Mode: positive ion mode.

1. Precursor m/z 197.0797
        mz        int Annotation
  154.0620       1.00 C8H10O3+•
  197.0794       0.27 C10H13O4+ (precursor)
  182.0551       0.26
  136.0520       0.26 C8H8O2+•
  111.0419       0.24
   53.0376       0.19    C4H5+
   67.0529       0.17
  151.0738       0.16
  169.0839       0.16
  169.1009       0.15
  134.0649       0.14
  153.0890       0.13
   83.0842       0.13   C6H11+
   43.0545       0.13    C3H7+
   45.0325       0.12   C2H5O+
   81.0701       0.11    C6H9+
   55.0178       0.11   C3H3O+
   85.0672       0.10
  150.0896       0.09
  107.0514       0.09
  108.0552       0.09
   72.0793       0.08
   99.0432       0.08  C5H7O2+
  137.0601       0.08  C8H9O2+
   80.0614       0.08
  183.0594       0.08
  141.0659       0.06
  101.0726       0.05
  152.0423       0.05
  155.9934       0.04
   66.0719       0.02
  148.0937       0.02
-> The ion is C10H13O4+. RT = 8.3 min Collision energy 20.
Structure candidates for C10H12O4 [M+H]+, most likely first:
p-Benzoquinone, 2,5-dimethoxy-3,6-dimethyl-, COC1=C(C)C(=O)C(OC)=C(C)C1=O: 0.16
2,6-dimethoxy-3,5-dimethylcyclohexa-2,5-diene-1,4-dione, COC1=C(C)C(=O)C(C)=C(OC)C1=O: 0.07
2-hydroxy-3,5-dimethoxy-4-methylbenzaldehyde, COc1cc(C=O)c(O)c(OC)c1C: 0.03
something else: 0.74

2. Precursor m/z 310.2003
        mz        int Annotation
   85.0286       1.00  C4H5O2+
  310.2004       0.99 C17H28NO4+ (precursor)
   60.0807       0.72  C3H10N+
  251.1264       0.59 C14H19O4+
  197.0799       0.40 C10H13O4+
  167.1069       0.36 C10H15O2+
  121.1006       0.31   C9H13+
  144.1015       0.21 C7H14NO2+
   57.0330       0.17   C3H5O+
  123.1164       0.17   C9H15+
  253.1416       0.17 C14H21O4+
  149.0961       0.16 C10H13O+
  168.1104       0.15
  252.1326       0.12
  151.1103       0.12 C10H15O+
   93.0701       0.11    C7H9+
  171.0788       0.11
  157.0487       0.10  C7H9O4+
   69.0328       0.10   C4H5O+
   67.0557       0.10
   44.0494       0.09   C2H6N+
  250.1144       0.09
   57.0694       0.08    C4H9+
  249.1096       0.08
   43.0176       0.07   C2H3O+
   65.0398       0.07
   79.0536       0.07    C6H7+
  152.0795       0.07
   46.0643       0.06   C2H8N+
  216.1208       0.06
  159.0820       0.06
  160.0490       0.06
  175.0741       0.06
   58.0642       0.06   C3H8N+
   81.0708       0.06
  169.0847       0.06 C9H13O3+
-> CAR 10:3, C17H27NO4, [M+H]+; acylcarnitine by its class-specific fragments. Double-bond position and branching are not determined. RT = 8.2 min Collision energy 20.

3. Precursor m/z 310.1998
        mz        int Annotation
   85.0280       1.00  C4H5O2+
  310.1994       0.62 C17H28NO4+ (precursor)
   60.0808       0.35  C3H10N+
  251.1267       0.22 C14H19O4+
  197.0799       0.19 C10H13O4+
  157.0486       0.09  C7H9O4+
  121.1006       0.09   C9H13+
  167.1053       0.09 C10H15O2+
  253.1420       0.08 C14H21O4+
  123.1147       0.08
   81.0695       0.07    C6H9+
   67.0543       0.06    C5H7+
  144.1017       0.06 C7H14NO2+
  131.0843       0.06  C10H11+
   57.0330       0.05   C3H5O+
   59.0735       0.04
  149.0961       0.04
  105.0692       0.04
  151.1117       0.04
  148.0831       0.03
   55.0171       0.03
   55.0544       0.03
   58.0659       0.02
  107.0866       0.02
  182.0561       0.02
  252.1323       0.02
   86.0311       0.02
   43.0165       0.02
   79.0548       0.02
-> CAR 10:3, C17H27NO4, [M+H]+; acylcarnitine by its class-specific fragments. RT = 8.3 min Collision energy 20.

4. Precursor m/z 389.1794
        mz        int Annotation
  149.1320       1.00  C11H17+
   43.0543       0.37    C3H7+
  195.1374       0.28 C12H19O2+
   41.0383       0.26    C3H5+
   55.0540       0.22    C4H7+
   79.0545       0.21    C6H7+
  167.1422       0.20 C11H19O+
  135.1166       0.14  C10H15+
   93.0694       0.14    C7H9+
  177.1265       0.14 C12H17O+
  107.0849       0.13   C8H11+
  150.1348       0.11
   67.0545       0.11    C5H7+
   55.0176       0.10   C3H3O+
   71.0853       0.09   C5H11+
   61.0395       0.08
   69.0700       0.08    C5H9+
  121.1007       0.08   C9H13+
   81.0692       0.07    C6H9+
   57.0705       0.07    C4H9+
   83.0857       0.07   C6H11+
   85.0280       0.07  C4H5O2+
   95.0848       0.06   C7H11+
  105.0688       0.06    C8H9+
  214.1493       0.06
  133.1006       0.06  C10H13+
   83.0490       0.06   C5H7O+
  178.1300       0.05
   56.0570       0.05
   91.0548       0.05    C7H7+
  141.0175       0.04  C6H5O4+
   43.0186       0.04   C2H3O+
  291.1363       0.04
   99.0796       0.04
  149.0576       0.04
  212.1729       0.04
-> Ion formula probably C18H29O9+. Another ion of the same compound would help confirm this. RT = 8.3 min Collision energy 20.

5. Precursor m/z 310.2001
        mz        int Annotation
   85.0284       1.00  C4H5O2+
   60.0809       0.81  C3H10N+
  310.2006       0.68 C17H28NO4+ (precursor)
  251.1276       0.44 C14H19O4+
  123.1171       0.35   C9H15+
  197.0804       0.27 C10H13O4+
  167.1054       0.25 C10H15O2+
  157.0482       0.24  C7H9O4+
  149.0953       0.21 C10H13O+
  144.1021       0.17 C7H14NO2+
   57.0335       0.15   C3H5O+
  131.0872       0.15
  253.1438       0.12
  105.0687       0.10    C8H9+
  121.0991       0.10
  147.0791       0.07 C10H11O+
  151.1142       0.07
   55.0540       0.07    C4H7+
  245.1129       0.07
  108.0509       0.07
   59.0737       0.06
  129.0663       0.06
   59.0498       0.06   C3H7O+
  151.0735       0.06
  167.0328       0.05  C8H7O4+
  264.1019       0.05
  107.0871       0.05
  153.0639       0.05
   61.0299       0.05
  169.0787       0.05
  111.0427       0.05  C6H7O2+
  168.1055       0.05
  125.1338       0.04
  154.0612       0.04
  126.0219       0.04
  274.1419       0.04
-> Fragments are those of a acylcarnitine. Mass fits CAR 10:3, C17H27NO4, as [M+H]+. RT = 8.2 min Collision energy 20.

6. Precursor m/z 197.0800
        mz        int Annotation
   53.0382       1.00    C4H5+
   41.0388       0.54    C3H5+
   51.0221       0.49    C4H3+
  197.0787       0.48 C10H13O4+ (precursor)
   65.0382       0.45    C5H5+
  182.1092       0.42
  182.0567       0.41 C9H10O4+•
  136.0513       0.38 C8H8O2+•
   45.0342       0.37   C2H5O+
  154.0620       0.36 C8H10O3+•
   55.0533       0.30    C4H7+
   83.0492       0.30   C5H7O+
  155.0637       0.29
  142.1416       0.28
  169.0826       0.28
  115.0531       0.26    C9H7+
  109.0658       0.26
  134.0957       0.26
  117.0583       0.24
  123.0526       0.24
  138.0543       0.24
  151.0751       0.24 C9H11O2+
  153.0000       0.24
  151.1103       0.23
   50.0294       0.22
   69.0688       0.22    C5H9+
   51.9934       0.21    C3O+•
   71.0849       0.21
  153.0536       0.21  C8H9O3+
  139.0385       0.20  C7H7O3+
  181.0442       0.20
  111.0440       0.19  C6H7O2+
  137.0553       0.19
  108.0568       0.19  C7H8O+•
   43.0176       0.19   C2H3O+
   66.0092       0.19  C4H2O+•
-> The ion is C10H13O4+. RT = 8.2 min Collision energy 20.
Structure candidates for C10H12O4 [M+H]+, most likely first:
2,4,5-Trimethoxybenzaldehyde, COc1cc(OC)c(OC)cc1C=O: 0.08
p-Benzoquinone, 2,5-dimethoxy-3,6-dimethyl-, COC1=C(C)C(=O)C(OC)=C(C)C1=O: 0.05
4,5-dimethoxy-3,6-dimethylcyclohexa-3,5-diene-1,2-dione, COC1=C(C)C(=O)C(=O)C(C)=C1OC: 0.04
Aurantiogliocladin, COC1=C(OC)C(=O)C(C)=C(C)C1=O: 0.03
something else: 0.80

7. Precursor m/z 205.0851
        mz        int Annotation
   43.0182       1.00   C2H3O+
  115.0539       0.57    C9H7+
   55.0175       0.35   C3H3O+
   51.0232       0.32    C4H3+
  114.0474       0.30
   55.0541       0.28    C4H7+
   67.0558       0.24
  170.0571       0.22
  123.0432       0.20  C7H7O2+
   53.0370       0.19
   46.9949       0.19
  151.0381       0.19  C8H7O3+
   52.0264       0.18
   45.0345       0.17
  108.0453       0.17
  131.0865       0.17
  160.0507       0.16 C10H8O2+•
   69.0323       0.16   C4H5O+
  130.0647       0.15
  129.0731       0.14
  161.0588       0.14 C10H9O2+
  187.0751       0.14 C12H11O2+
  127.0529       0.13   C10H7+
  128.0624       0.13  C10H8+•
  103.0551       0.13
  175.0674       0.12
  165.0558       0.11
   70.9607       0.09
  128.0488       0.09
   65.0380       0.06    C5H5+
-> The ion is C12H13O3+. RT = 8.2 min Collision energy 20.

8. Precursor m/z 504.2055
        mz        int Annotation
  197.0801       1.00 C10H13O4+
  293.1378       0.46 C16H21O5+
  294.1430       0.07
  198.0844       0.07
  154.0591       0.06
  151.0744       0.06 C9H11O2+
  169.0833       0.05
  327.1204       0.05 C19H19O5+
  121.0641       0.05   C8H9O+
  165.0540       0.05  C9H9O3+
  295.1408       0.05
  153.0592       0.04
   55.0545       0.03
  209.0921       0.03
  261.1111       0.03
  194.0649       0.03
  113.0222       0.03
  153.0823       0.03
  155.0848       0.03
   42.0339       0.03
  160.0401       0.03
  237.1855       0.03
  197.2372       0.03
  262.1164       0.03
  175.0756       0.02
  246.1851       0.02
  271.1054       0.02
  120.0789       0.02
  137.0604       0.02
  330.2204       0.02
  186.0847       0.02
  113.0411       0.02
  147.0799       0.02
  182.0576       0.02
  199.0721       0.02
   67.0540       0.02
-> Ion C22H34NO12+, likely [M+NH4]+ of C22H30O12; structure open. RT = 8.3 min Collision energy 20.

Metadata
Source: Homo sapiens
Acquired on: Bruker TIMS tof MS
Material: urine
Extract: FASP residue (concentrate)
Sample: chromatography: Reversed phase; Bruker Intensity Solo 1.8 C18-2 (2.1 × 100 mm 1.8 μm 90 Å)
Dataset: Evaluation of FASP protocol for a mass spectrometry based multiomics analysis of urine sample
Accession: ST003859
